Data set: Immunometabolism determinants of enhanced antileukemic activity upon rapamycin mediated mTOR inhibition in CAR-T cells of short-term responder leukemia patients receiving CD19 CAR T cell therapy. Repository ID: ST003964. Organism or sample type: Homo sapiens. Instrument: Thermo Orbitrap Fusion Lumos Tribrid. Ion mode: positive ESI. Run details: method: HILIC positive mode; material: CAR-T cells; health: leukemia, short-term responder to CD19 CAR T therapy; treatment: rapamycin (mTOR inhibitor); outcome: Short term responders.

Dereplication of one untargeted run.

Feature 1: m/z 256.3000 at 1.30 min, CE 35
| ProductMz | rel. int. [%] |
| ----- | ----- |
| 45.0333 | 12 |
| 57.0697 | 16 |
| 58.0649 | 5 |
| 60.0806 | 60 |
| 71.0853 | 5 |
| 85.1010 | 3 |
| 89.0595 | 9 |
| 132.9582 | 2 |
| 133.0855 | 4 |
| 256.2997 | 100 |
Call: [M]+ of C17H38N: Trimethyltetradecylammonium, CCCCCCCCCCCCCC[N+](C)(C)C, or an isomer much like it. Estimated probability 0.92.
Structure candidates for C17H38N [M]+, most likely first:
- Trimethyltetradecylammonium, CCCCCCCCCCCCCC[N+](C)(C)C 0.92
- not listed 0.08
Peak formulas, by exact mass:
- m/z 256.2997 precursor
- m/z 85.1010 C6H13+ (C11H25N lost)
- m/z 71.0853 C5H11+ (C12H27N lost)
- m/z 60.0806 C3H10N+ (C14H28 lost)
- m/z 58.0649 C3H8N+ (C14H30 lost)
- m/z 57.0697 C4H9+ (C13H29N lost)

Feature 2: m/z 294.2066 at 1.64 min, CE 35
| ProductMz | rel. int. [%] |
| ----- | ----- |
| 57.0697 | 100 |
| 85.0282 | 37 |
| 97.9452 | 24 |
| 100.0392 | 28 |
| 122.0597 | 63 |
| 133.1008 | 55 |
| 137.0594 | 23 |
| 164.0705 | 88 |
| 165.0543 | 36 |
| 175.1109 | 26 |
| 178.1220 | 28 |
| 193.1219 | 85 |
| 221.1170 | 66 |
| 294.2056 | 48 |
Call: Likely formula C17H27NO3 ([M+H]+, ion C17H28NO3+). Estimated probability 0.77.
Peak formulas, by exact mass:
- m/z 294.2056 precursor
- m/z 221.1170 C13H17O3+ (C4H11N lost)
- m/z 193.1219 C12H17O2+ (C5H11NO lost)
- m/z 178.1220 C11H16NO+ (C6H12O2 lost)
- m/z 175.1109 C12H15O+ (C5H13NO2 lost)
- m/z 165.0543 C9H9O3+ (C8H19N lost)
- m/z 164.0705 C9H10NO2+ (C8H18O lost)
- m/z 137.0594 C8H9O2+ (C9H19NO lost)
- m/z 133.1008 C10H13+ (C7H15NO3 lost)
- m/z 122.0597 C7H8NO+ (C10H20O2 lost)
- m/z 100.0392 C4H6NO2+ (C13H22O lost)
- m/z 85.0282 C4H5O2+
- m/z 57.0697 C4H9+

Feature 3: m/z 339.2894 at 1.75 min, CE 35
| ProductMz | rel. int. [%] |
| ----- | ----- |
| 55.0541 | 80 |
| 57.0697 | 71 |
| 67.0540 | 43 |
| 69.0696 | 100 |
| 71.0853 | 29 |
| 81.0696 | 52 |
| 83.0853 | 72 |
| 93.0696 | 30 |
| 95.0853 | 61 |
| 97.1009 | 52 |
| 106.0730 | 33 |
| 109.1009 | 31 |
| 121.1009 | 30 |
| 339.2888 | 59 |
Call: Likely formula C21H40O4 ([M+H-H2O]+, ion C21H39O3+). Estimated probability 0.94.
Peak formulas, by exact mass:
- m/z 339.2888 precursor
- m/z 121.1009 C9H13+
- m/z 109.1009 C8H13+
- m/z 97.1009 C7H13+
- m/z 95.0853 C7H11+
- m/z 93.0696 C7H9+
- m/z 83.0853 C6H11+
- m/z 81.0696 C6H9+
- m/z 71.0853 C5H11+
- m/z 69.0696 C5H9+
- m/z 67.0540 C5H7+
- m/z 57.0697 C4H9+
- m/z 55.0541 C4H7+

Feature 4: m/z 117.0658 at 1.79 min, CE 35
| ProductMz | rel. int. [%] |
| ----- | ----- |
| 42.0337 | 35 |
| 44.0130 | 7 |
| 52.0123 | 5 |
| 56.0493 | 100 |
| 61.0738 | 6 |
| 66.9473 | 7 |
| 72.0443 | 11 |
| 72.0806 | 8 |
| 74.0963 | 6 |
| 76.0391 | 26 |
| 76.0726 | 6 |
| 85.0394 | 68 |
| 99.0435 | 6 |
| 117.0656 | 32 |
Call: Likely formula C4H8N2O2 ([M+H]+, ion C4H9N2O2+). Estimated probability 0.91.
Structure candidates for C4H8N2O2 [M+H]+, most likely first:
- methyl N-ethanimidoylcarbamate, COC(=O)NC(C)=N 0.10
- methyl N-(ethylideneamino)carbamate, CC=NNC(=O)OC 0.05
- not listed 0.85
Peak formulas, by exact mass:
- m/z 117.0656 precursor
- m/z 85.0394 C3H5N2O+ (CH4O lost)
- m/z 76.0391 C2H6NO2+ (C2H3N lost)
- m/z 72.0443 C3H6NO+ (CH3NO lost)
- m/z 56.0493 C3H6N+ (CH3NO2 lost)
- m/z 44.0130 CH2NO+ (C3H7NO lost)
- m/z 42.0337 C2H4N+ (C2H5NO2 lost)

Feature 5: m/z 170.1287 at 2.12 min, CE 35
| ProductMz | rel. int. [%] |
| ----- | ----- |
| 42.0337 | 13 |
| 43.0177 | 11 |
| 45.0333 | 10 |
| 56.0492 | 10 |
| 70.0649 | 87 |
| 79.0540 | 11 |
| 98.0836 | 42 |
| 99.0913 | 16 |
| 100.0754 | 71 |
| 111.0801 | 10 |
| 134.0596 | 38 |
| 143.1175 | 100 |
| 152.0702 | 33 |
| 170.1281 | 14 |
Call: Likely formula C8H15N3O ([M+H]+, ion C8H16N3O+). Estimated probability 0.95.
Structure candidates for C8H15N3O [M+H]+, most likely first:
- 2-[4-(2-hydroxyethyl)piperazin-1-yl]acetonitrile, N#CCN1CCN(CCO)CC1 0.52
- not listed 0.48
Peak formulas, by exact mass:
- m/z 170.1281 precursor
- m/z 143.1175 C7H15N2O+ (HCN lost)
- m/z 111.0801 C7H11O+ (CH5N3 lost)
- m/z 100.0754 C5H10NO+ (C3H6N2 lost)
- m/z 99.0913 C5H11N2+ (C3H5NO lost)
- m/z 79.0540 C6H7+ (C2H9N3O lost)
- m/z 70.0649 C4H8N+ (C4H8N2O lost)
- m/z 56.0492 C3H6N+ (C5H10N2O lost)
- m/z 45.0333 C2H5O+ (C6H11N3 lost)
- m/z 43.0177 C2H3O+ (C6H13N3 lost)
- m/z 42.0337 C2H4N+ (C6H12N2O lost)

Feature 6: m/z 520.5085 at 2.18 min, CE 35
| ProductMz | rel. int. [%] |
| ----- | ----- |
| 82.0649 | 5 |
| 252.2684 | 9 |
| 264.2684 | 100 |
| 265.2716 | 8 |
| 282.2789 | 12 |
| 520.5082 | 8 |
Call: Composition C34H66NO2+; not identified further. Estimated probability 1.00.
Peak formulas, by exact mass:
- m/z 520.5082 precursor
- m/z 282.2789 C18H36NO+
- m/z 264.2684 C18H34N+
- m/z 252.2684 C17H34N+
- m/z 82.0649 C5H8N+

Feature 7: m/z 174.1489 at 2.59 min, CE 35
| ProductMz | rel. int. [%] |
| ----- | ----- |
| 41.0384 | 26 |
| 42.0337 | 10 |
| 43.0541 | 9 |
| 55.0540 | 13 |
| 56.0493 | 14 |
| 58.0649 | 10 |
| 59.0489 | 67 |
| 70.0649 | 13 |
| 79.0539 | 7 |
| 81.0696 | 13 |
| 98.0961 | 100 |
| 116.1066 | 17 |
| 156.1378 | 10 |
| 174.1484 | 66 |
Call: Composition C9H20NO2+; not identified further. Estimated probability 1.00.
Peak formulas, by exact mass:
- m/z 174.1484 precursor
- m/z 156.1378 C9H18NO+ (H2O lost)
- m/z 116.1066 C6H14NO+ (C3H6O lost)
- m/z 98.0961 C6H12N+ (C3H8O2 lost)
- m/z 81.0696 C6H9+ (C3H11NO2 lost)
- m/z 79.0539 C6H7+ (C3H13NO2 lost)
- m/z 70.0649 C4H8N+ (C5H12O2 lost)
- m/z 59.0489 C3H7O+ (C6H13NO lost)
- m/z 58.0649 C3H8N+ (C6H12O2 lost)
- m/z 56.0493 C3H6N+ (C6H14O2 lost)
- m/z 55.0540 C4H7+ (C5H13NO2 lost)
- m/z 43.0541 C3H7+ (C6H13NO2 lost)
- m/z 42.0337 C2H4N+ (C7H16O2 lost)
- m/z 41.0384 C3H5+ (C6H15NO2 lost)

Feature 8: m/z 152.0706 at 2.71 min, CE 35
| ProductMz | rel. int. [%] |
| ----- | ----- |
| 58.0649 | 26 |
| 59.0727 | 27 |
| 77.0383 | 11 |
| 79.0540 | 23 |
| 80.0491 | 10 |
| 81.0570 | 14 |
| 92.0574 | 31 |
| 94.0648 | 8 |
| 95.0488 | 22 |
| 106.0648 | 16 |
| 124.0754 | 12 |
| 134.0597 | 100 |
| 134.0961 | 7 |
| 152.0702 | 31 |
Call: Likely formula C8H9NO2 ([M+H]+, ion C8H10NO2+). Estimated probability 0.94.
Peak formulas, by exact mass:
- m/z 152.0702 precursor
- m/z 134.0597 C8H8NO+ (H2O lost)
- m/z 124.0754 C7H10NO+ (CO lost)
- m/z 106.0648 C7H8N+ (CH2O2 lost)
- m/z 95.0488 C6H7O+ (C2H3NO lost)
- m/z 80.0491 C5H6N+ (C3H4O2 lost)
- m/z 79.0540 C6H7+ (C2H3NO2 lost)
- m/z 77.0383 C6H5+ (C2H5NO2 lost)

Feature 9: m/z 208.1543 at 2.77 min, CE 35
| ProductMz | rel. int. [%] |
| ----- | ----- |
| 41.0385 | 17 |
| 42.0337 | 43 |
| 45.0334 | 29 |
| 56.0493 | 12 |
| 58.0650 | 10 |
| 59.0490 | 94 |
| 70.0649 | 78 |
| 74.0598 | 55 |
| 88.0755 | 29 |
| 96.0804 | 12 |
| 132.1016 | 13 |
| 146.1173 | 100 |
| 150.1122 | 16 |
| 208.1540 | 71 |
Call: Composition C9H22NO4+; not identified further. Estimated probability 0.95.
Peak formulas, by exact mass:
- m/z 208.1540 precursor
- m/z 150.1122 C6H16NO3+ (C3H6O lost)
- m/z 146.1173 C7H16NO2+ (C2H6O2 lost)
- m/z 132.1016 C6H14NO2+ (C3H8O2 lost)
- m/z 96.0804 C6H10N+ (C3H12O4 lost)
- m/z 88.0755 C4H10NO+ (C5H12O3 lost)
- m/z 74.0598 C3H8NO+ (C6H14O3 lost)
- m/z 70.0649 C4H8N+ (C5H14O4 lost)
- m/z 59.0490 C3H7O+ (C6H15NO3 lost)
- m/z 58.0650 C3H8N+ (C6H14O4 lost)
- m/z 56.0493 C3H6N+ (C6H16O4 lost)
- m/z 45.0334 C2H5O+ (C7H17NO3 lost)
- m/z 42.0337 C2H4N+ (C7H18O4 lost)
- m/z 41.0385 C3H5+ (C6H17NO4 lost)

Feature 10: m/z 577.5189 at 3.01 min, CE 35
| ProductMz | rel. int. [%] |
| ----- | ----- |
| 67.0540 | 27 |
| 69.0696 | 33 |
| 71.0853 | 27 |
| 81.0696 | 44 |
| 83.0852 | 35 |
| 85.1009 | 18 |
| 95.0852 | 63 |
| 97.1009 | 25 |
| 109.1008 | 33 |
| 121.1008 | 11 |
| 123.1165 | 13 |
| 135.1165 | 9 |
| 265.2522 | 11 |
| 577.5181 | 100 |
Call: Likely formula C37H70O5 ([M+H-H2O]+, ion C37H69O4+). Estimated probability 0.95.
Peak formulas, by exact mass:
- m/z 577.5181 precursor
- m/z 265.2522 C18H33O+
- m/z 135.1165 C10H15+
- m/z 123.1165 C9H15+
- m/z 121.1008 C9H13+
- m/z 109.1008 C8H13+
- m/z 97.1009 C7H13+
- m/z 95.0852 C7H11+
- m/z 85.1009 C6H13+
- m/z 83.0852 C6H11+
- m/z 81.0696 C6H9+
- m/z 71.0853 C5H11+
- m/z 69.0696 C5H9+
- m/z 67.0540 C5H7+

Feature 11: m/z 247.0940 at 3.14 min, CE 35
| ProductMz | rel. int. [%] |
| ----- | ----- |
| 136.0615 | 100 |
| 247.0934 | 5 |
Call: Composition C10H11N6O2+; not identified further. Estimated probability 0.95.
Structure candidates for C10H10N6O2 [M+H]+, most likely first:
- Nc1ncnc2c1ncn2C1CCC(=O)NC1=O (in silico) 0.09
- O=C1CCC(C(=O)Nc2ncnc3nc[nH]c23)N1 (in silico) 0.06
- not listed 0.85
Peak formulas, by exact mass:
- m/z 247.0934 precursor
- m/z 136.0615 C5H6N5+ (C5H5NO2 lost)

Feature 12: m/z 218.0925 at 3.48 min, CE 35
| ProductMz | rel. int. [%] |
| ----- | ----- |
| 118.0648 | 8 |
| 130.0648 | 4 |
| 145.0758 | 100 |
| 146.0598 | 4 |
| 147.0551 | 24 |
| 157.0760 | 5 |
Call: Likely formula C11H11N3O2 ([M+H]+, ion C11H12N3O2+). Estimated probability 0.86.
Peak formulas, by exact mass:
- m/z 157.0760 C10H9N2+ (CH3NO2 lost)
- m/z 147.0551 C8H7N2O+ (C3H5NO lost)
- m/z 146.0598 C9H8NO+ (C2H4N2O lost)
- m/z 145.0758 C9H9N2+ (C2H3NO2 lost)
- m/z 130.0648 C9H8N+ (C2H4N2O2 lost)
- m/z 118.0648 C8H8N+ (C3H4N2O2 lost)

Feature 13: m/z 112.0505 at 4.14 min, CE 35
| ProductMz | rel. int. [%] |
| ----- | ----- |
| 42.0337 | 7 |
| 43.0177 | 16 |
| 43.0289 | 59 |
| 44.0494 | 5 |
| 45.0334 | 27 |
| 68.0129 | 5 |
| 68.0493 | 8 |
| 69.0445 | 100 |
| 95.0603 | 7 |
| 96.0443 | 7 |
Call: Likely formula C4H5N3O ([M+H]+, ion C4H6N3O+). Estimated probability 0.94.
Peak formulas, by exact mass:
- m/z 69.0445 C3H5N2+ (HNCO lost)
- m/z 68.0129 C3H2NO+ (CH4N2 lost)
- m/z 45.0334 C2H5O+ (C2HN3 lost)
- m/z 44.0494 C2H6N+ (C2N2O lost)
- m/z 43.0177 C2H3O+ (C2H3N3 lost)
- m/z 42.0337 C2H4N+ (C2H2N2O lost)

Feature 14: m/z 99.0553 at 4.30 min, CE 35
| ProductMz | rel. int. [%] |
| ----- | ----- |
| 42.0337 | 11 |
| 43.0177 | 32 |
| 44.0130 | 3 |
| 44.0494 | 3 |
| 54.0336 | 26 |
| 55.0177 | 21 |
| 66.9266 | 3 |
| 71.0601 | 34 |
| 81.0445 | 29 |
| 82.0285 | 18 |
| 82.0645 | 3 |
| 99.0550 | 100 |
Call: Likely formula C4H6N2O ([M+H]+, ion C4H7N2O+). Estimated probability 0.92.
Structure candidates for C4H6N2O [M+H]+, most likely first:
- 4-amino-1H-pyrrol-3-ol, Nc1c[nH]cc1O 0.13
- NC1=NCCC1=O (in silico) 0.12
- 5-amino-3,4-dihydropyrrol-2-one, NC1=NC(=O)CC1 0.04
- 5-amino-2,4-dihydropyrrol-3-one, NC1=NCC(=O)C1 0.04
- not listed 0.67
Peak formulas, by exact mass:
- m/z 99.0550 precursor
- m/z 82.0285 C4H4NO+ (NH3 lost)
- m/z 81.0445 C4H5N2+ (H2O lost)
- m/z 71.0601 C3H7N2+ (CO lost)
- m/z 55.0177 C3H3O+ (CH4N2 lost)
- m/z 54.0336 C3H4N+ (CH3NO lost)
- m/z 44.0494 C2H6N+ (C2HNO lost)
- m/z 44.0130 CH2NO+ (C3H5N lost)
- m/z 43.0177 C2H3O+ (C2H4N2 lost)
- m/z 42.0337 C2H4N+ (C2H3NO lost)

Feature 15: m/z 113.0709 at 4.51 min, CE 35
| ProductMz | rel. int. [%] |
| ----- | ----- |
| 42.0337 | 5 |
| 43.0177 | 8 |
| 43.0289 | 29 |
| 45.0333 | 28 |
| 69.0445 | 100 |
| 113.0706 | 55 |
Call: Likely formula C5H8N2O ([M+H]+, ion C5H9N2O+). Estimated probability 0.94.
Structure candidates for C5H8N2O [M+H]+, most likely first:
- OCCn1ccnc1 0.36
- 2-pyrazol-1-ylethanol, OCCn1cccn1 0.22
- N#CC=CNCCO (in silico) 0.03
- not listed 0.39
Peak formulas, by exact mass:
- m/z 113.0706 precursor
- m/z 69.0445 C3H5N2+ (C2H4O lost)
- m/z 45.0333 C2H5O+ (C3H4N2 lost)
- m/z 43.0177 C2H3O+ (C3H6N2 lost)
- m/z 42.0337 C2H4N+ (C3H5NO lost)

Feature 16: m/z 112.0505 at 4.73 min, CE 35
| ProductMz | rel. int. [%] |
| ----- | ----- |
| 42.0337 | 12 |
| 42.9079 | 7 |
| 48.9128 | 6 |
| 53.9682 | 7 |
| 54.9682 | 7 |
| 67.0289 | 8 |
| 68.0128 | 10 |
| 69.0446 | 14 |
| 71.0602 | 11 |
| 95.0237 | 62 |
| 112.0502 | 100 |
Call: Likely formula C4H5N3O ([M+H]+, ion C4H6N3O+). Estimated probability 0.99.
Structure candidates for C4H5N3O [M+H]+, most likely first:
- Cytosine, N=c1ccnc(O)[nH]1 0.30
- Imexon, NC1=NC(=O)N2CC12 0.04
- not listed 0.66
Peak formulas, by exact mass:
- m/z 112.0502 precursor
- m/z 95.0237 C4H3N2O+ (NH3 lost)
- m/z 69.0446 C3H5N2+ (HNCO lost)
- m/z 68.0128 C3H2NO+ (CH4N2 lost)
- m/z 67.0289 C3H3N2+ (CH3NO lost)
- m/z 42.0337 C2H4N+ (C2H2N2O lost)

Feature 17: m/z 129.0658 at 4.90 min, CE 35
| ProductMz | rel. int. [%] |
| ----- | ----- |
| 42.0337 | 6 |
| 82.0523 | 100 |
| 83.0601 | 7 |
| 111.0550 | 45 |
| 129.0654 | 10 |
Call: Likely formula C5H8N2O2 ([M+H]+, ion C5H9N2O2+). Estimated probability 0.96.
Structure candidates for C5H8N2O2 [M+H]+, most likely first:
- 2-(1H-imidazol-5-yl)ethane-1,1-diol, OC(O)Cc1cnc[nH]1 0.36
- 2-(1H-imidazol-2-yl)ethane-1,1-diol, OC(O)Cc1ncc[nH]1 0.12
- 1-(1H-imidazol-2-yl)ethane-1,2-diol, OCC(O)c1ncc[nH]1 0.06
- not listed 0.46
Peak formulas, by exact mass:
- m/z 129.0654 precursor
- m/z 111.0550 C5H7N2O+ (H2O lost)
- m/z 83.0601 C4H7N2+ (CH2O2 lost)
- m/z 42.0337 C2H4N+ (C3H5NO2 lost)

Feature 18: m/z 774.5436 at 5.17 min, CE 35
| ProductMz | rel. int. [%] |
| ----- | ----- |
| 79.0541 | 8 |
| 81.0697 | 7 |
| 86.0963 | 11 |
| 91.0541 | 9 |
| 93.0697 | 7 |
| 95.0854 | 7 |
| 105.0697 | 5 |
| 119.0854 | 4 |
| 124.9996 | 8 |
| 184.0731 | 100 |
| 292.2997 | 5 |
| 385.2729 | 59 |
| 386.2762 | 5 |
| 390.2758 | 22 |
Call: Composition C45H77NO7P+; not identified further. Estimated probability 0.99.
Peak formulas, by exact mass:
- m/z 390.2758 C20H41NO4P+
- m/z 385.2729 C25H37O3+
- m/z 292.2997 C20H38N+
- m/z 184.0731 C5H15NO4P+
- m/z 124.9996 C2H6O4P+
- m/z 119.0854 C9H11+
- m/z 105.0697 C8H9+
- m/z 95.0854 C7H11+
- m/z 93.0697 C7H9+
- m/z 91.0541 C7H7+
- m/z 86.0963 C5H12N+
- m/z 81.0697 C6H9+
- m/z 79.0541 C6H7+

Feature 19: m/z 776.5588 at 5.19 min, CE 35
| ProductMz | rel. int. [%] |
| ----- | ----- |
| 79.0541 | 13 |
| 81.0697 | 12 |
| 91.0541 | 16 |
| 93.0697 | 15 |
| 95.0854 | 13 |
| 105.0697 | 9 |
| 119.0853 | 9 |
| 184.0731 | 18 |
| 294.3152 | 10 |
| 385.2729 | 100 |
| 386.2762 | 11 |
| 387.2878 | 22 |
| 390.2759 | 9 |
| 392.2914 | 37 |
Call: Composition C45H79NO7P+; not identified further. Estimated probability 1.00.
Peak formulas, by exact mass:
- m/z 392.2914 C20H43NO4P+
- m/z 390.2759 C20H41NO4P+
- m/z 387.2878 C25H39O3+
- m/z 385.2729 C25H37O3+
- m/z 294.3152 C20H40N+
- m/z 184.0731 C5H15NO4P+
- m/z 119.0853 C9H11+
- m/z 105.0697 C8H9+
- m/z 95.0854 C7H11+
- m/z 93.0697 C7H9+
- m/z 91.0541 C7H7+
- m/z 81.0697 C6H9+
- m/z 79.0541 C6H7+

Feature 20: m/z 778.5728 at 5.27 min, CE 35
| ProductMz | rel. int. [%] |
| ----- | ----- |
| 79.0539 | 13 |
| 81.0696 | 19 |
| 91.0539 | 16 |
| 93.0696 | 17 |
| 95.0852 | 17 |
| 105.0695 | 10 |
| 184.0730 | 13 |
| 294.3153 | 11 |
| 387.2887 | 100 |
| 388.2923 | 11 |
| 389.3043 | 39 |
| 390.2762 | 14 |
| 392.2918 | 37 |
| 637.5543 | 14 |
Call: Composition C45H81NO7P+; not identified further. Class: Glycerophospholipids. Estimated probability 1.00.
Peak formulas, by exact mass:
- m/z 637.5543 C43H73O3+ (C2H8NO4P lost)
- m/z 392.2918 C20H43NO4P+
- m/z 390.2762 C20H41NO4P+
- m/z 389.3043 C25H41O3+
- m/z 387.2887 C25H39O3+
- m/z 294.3153 C20H40N+
- m/z 184.0730 C5H15NO4P+
- m/z 105.0695 C8H9+
- m/z 95.0852 C7H11+
- m/z 93.0696 C7H9+
- m/z 91.0539 C7H7+
- m/z 81.0696 C6H9+
- m/z 79.0539 C6H7+

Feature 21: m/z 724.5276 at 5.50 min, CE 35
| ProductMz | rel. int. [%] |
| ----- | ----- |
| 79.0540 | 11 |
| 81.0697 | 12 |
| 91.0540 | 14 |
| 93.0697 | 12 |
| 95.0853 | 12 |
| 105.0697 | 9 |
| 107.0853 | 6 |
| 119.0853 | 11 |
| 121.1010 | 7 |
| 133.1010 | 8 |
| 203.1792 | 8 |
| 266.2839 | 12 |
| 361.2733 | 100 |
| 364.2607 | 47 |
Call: [M+H]+ of PE O-36:5, C41H74NO7P. Estimated probability 0.97.
Peak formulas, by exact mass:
- m/z 364.2607 C18H39NO4P+
- m/z 361.2733 C23H37O3+
- m/z 266.2839 C18H36N+
- m/z 203.1792 C15H23+
- m/z 133.1010 C10H13+
- m/z 121.1010 C9H13+
- m/z 119.0853 C9H11+
- m/z 107.0853 C8H11+
- m/z 105.0697 C8H9+
- m/z 95.0853 C7H11+
- m/z 93.0697 C7H9+
- m/z 91.0540 C7H7+
- m/z 81.0697 C6H9+
- m/z 79.0540 C6H7+

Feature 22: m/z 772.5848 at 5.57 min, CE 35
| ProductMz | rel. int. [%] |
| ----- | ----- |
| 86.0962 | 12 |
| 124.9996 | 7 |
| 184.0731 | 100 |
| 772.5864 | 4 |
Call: Composition C43H83NO8P+; not identified further. Estimated probability 1.00.
Peak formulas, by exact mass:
- m/z 772.5864 precursor
- m/z 184.0731 C5H15NO4P+
- m/z 124.9996 C2H6O4P+
- m/z 86.0962 C5H12N+

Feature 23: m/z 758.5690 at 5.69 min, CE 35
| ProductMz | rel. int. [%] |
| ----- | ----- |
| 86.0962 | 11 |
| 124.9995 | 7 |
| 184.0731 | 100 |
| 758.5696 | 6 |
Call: [M+H]+ of PC 34:2, C42H80NO8P. Estimated probability 0.97.
Peak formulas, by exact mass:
- m/z 758.5696 precursor
- m/z 184.0731 C5H15NO4P+
- m/z 124.9995 C2H6O4P+
- m/z 86.0962 C5H12N+

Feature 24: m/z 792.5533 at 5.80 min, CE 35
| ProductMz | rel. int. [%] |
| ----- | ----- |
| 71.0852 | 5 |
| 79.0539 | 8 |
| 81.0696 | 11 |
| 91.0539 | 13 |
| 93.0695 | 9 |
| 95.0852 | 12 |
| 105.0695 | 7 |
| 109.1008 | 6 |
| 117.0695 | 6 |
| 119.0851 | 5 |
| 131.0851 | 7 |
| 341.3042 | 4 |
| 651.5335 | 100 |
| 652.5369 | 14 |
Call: Fragments are those of a phosphatidylethanolamine. Mass fits PE 40:6, C45H78NO8P, as [M+H]+. Sum composition; the individual chains are not resolved.
Peak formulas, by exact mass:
- m/z 651.5335 C43H71O4+ (C2H8NO4P lost)
- m/z 341.3042 C21H41O3+
- m/z 131.0851 C10H11+
- m/z 119.0851 C9H11+
- m/z 117.0695 C9H9+
- m/z 109.1008 C8H13+
- m/z 105.0695 C8H9+
- m/z 95.0852 C7H11+
- m/z 93.0695 C7H9+
- m/z 91.0539 C7H7+
- m/z 81.0696 C6H9+
- m/z 79.0539 C6H7+
- m/z 71.0852 C5H11+

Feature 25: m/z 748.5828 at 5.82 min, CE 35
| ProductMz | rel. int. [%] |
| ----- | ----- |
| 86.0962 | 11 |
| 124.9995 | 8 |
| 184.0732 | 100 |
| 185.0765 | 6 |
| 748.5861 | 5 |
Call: phosphatidylcholine; PC 33:0; C41H82NO8P; [M+H]+.
Peak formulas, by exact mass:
- m/z 748.5861 precursor
- m/z 184.0732 C5H15NO4P+
- m/z 124.9995 C2H6O4P+
- m/z 86.0962 C5H12N+

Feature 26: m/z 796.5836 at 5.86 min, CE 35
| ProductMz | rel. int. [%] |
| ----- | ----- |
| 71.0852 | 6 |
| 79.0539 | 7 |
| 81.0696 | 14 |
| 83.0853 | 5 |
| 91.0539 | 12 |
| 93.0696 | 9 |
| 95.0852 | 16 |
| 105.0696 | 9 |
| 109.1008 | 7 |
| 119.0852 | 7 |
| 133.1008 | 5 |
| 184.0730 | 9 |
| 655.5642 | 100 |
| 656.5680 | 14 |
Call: Composition C45H83NO8P+; not identified further. Class: Glycerophospholipids. Estimated probability 1.00.
Peak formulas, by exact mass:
- m/z 655.5642 C43H75O4+ (C2H8NO4P lost)
- m/z 184.0730 C5H15NO4P+
- m/z 133.1008 C10H13+
- m/z 119.0852 C9H11+
- m/z 109.1008 C8H13+
- m/z 105.0696 C8H9+
- m/z 95.0852 C7H11+
- m/z 93.0696 C7H9+
- m/z 91.0539 C7H7+
- m/z 83.0853 C6H11+
- m/z 81.0696 C6H9+
- m/z 79.0539 C6H7+
- m/z 71.0852 C5H11+

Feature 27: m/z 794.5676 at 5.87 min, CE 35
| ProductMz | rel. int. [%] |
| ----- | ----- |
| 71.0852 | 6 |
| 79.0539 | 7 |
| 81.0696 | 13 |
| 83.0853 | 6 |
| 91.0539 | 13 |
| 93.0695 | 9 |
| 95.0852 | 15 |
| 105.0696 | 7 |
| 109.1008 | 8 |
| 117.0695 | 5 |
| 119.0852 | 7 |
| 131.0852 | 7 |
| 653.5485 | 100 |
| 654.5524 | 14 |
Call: PE 40:5, C45H80NO8P, [M+H]+; phosphatidylethanolamine by its class-specific fragments. Only the total of carbons and double bonds is known.
Peak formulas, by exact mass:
- m/z 653.5485 C43H73O4+ (C2H8NO4P lost)
- m/z 131.0852 C10H11+
- m/z 119.0852 C9H11+
- m/z 117.0695 C9H9+
- m/z 109.1008 C8H13+
- m/z 105.0696 C8H9+
- m/z 95.0852 C7H11+
- m/z 93.0695 C7H9+
- m/z 91.0539 C7H7+
- m/z 83.0853 C6H11+
- m/z 81.0696 C6H9+
- m/z 79.0539 C6H7+
- m/z 71.0852 C5H11+

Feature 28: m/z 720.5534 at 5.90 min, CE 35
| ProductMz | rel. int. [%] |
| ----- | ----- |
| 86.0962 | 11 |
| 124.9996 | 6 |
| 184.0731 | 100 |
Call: Composition C39H79NO8P+; not identified further. Estimated probability 1.00.
Peak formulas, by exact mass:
- m/z 184.0731 C5H15NO4P+
- m/z 124.9996 C2H6O4P+
- m/z 86.0962 C5H12N+

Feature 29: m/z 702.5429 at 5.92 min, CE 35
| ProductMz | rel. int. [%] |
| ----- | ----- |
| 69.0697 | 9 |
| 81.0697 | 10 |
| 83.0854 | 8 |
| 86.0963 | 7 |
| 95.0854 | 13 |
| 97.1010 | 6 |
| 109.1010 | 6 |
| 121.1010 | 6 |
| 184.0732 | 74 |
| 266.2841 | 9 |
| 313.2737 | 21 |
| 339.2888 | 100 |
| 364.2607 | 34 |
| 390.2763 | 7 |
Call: Composition C39H77NO7P+; not identified further. Estimated probability 1.00.
Peak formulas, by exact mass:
- m/z 390.2763 C20H41NO4P+
- m/z 364.2607 C18H39NO4P+
- m/z 339.2888 C21H39O3+
- m/z 313.2737 C19H37O3+
- m/z 266.2841 C18H36N+
- m/z 184.0732 C5H15NO4P+
- m/z 121.1010 C9H13+
- m/z 109.1010 C8H13+
- m/z 97.1010 C7H13+
- m/z 95.0854 C7H11+
- m/z 86.0963 C5H12N+
- m/z 83.0854 C6H11+
- m/z 81.0697 C6H9+
- m/z 69.0697 C5H9+

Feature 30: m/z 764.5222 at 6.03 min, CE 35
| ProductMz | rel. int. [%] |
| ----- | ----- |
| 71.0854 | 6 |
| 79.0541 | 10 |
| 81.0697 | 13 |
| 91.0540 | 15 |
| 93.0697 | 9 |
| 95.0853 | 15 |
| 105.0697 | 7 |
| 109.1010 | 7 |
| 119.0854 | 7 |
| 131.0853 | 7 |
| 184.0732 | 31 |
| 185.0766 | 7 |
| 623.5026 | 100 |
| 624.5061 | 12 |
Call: Composition C43H75NO8P+; not identified further. Estimated probability 1.00.
Peak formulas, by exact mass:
- m/z 623.5026 C41H67O4+ (C2H8NO4P lost)
- m/z 184.0732 C5H15NO4P+
- m/z 131.0853 C10H11+
- m/z 119.0854 C9H11+
- m/z 109.1010 C8H13+
- m/z 105.0697 C8H9+
- m/z 95.0853 C7H11+
- m/z 93.0697 C7H9+
- m/z 91.0540 C7H7+
- m/z 81.0697 C6H9+
- m/z 79.0541 C6H7+
- m/z 71.0854 C5H11+

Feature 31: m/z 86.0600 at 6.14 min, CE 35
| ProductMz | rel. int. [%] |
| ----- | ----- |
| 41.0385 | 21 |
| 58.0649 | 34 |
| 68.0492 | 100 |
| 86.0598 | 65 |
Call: Likely formula C4H7NO ([M+H]+, ion C4H8NO+). Estimated probability 0.91.
Peak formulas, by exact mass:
- m/z 86.0598 precursor
- m/z 68.0492 C4H6N+ (H2O lost)
- m/z 58.0649 C3H8N+ (CO lost)
- m/z 41.0385 C3H5+ (CH3NO lost)

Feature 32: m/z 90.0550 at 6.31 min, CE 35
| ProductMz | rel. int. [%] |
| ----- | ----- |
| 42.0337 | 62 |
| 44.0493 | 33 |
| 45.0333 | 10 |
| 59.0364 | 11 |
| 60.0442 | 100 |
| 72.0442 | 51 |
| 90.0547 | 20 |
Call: Likely formula C3H7NO2 ([M+H]+, ion C3H8NO2+). Estimated probability 0.94.
Structure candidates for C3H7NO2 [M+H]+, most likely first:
- 2-amino-3-hydroxypropanal, NC(C=O)CO 0.18
- not listed 0.82
Peak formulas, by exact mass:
- m/z 90.0547 precursor
- m/z 72.0442 C3H6NO+ (H2O lost)
- m/z 60.0442 C2H6NO+ (CH2O lost)
- m/z 45.0333 C2H5O+ (CH3NO lost)
- m/z 44.0493 C2H6N+ (CH2O2 lost)
- m/z 42.0337 C2H4N+ (CH4O2 lost)

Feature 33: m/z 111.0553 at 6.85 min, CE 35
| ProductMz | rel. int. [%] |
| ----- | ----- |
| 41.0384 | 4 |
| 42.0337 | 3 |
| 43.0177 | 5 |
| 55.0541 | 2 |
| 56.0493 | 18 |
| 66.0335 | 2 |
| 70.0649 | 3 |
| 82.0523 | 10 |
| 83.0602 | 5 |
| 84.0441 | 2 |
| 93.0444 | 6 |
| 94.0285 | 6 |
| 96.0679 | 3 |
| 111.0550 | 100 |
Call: Composition C5H7N2O+; not identified further. May be an in-source fragment. Estimated probability 1.00.
Peak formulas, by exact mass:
- m/z 111.0550 precursor
- m/z 94.0285 C5H4NO+ (NH3 lost)
- m/z 93.0444 C5H5N2+ (H2O lost)
- m/z 84.0441 C4H6NO+ (HCN lost)
- m/z 83.0602 C4H7N2+ (CO lost)
- m/z 66.0335 C4H4N+ (CH3NO lost)
- m/z 56.0493 C3H6N+ (C2HNO lost)
- m/z 55.0541 C4H7+ (CN2O lost)
- m/z 43.0177 C2H3O+ (C3H4N2 lost)
- m/z 42.0337 C2H4N+ (C3H3NO lost)
- m/z 41.0384 C3H5+ (C2H2N2O lost)
